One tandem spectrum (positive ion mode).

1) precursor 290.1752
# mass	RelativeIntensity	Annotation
98.0600	9	C5H8NO+
109.0649	9	C7H9O+
114.0554	15	C5H8NO2+
130.1590	14
138.0550	24	C7H8NO2+
178.0867	10	C10H12NO2+
231.1132	11
237.1109	14
244.1334	8	C15H18NO2+ (C2H6O lost)
244.1707	8	C16H22NO+ (CH2O2 lost)
245.1290	13
246.1501	8	C15H20NO2+ (C2H4O lost)
255.1230	9
272.0720	15
272.1337	21
272.1658	30	C17H22NO2+ (H2O lost)
273.1246	19
290.1758	999	C17H24NO3+ precursor
Best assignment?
The ion is C17H24NO3+. Retention 2.5 min.

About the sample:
Source given for the study: Ocean Environmental Samples
Acquired on: Q Exactive
Method: Q Exactive
Title: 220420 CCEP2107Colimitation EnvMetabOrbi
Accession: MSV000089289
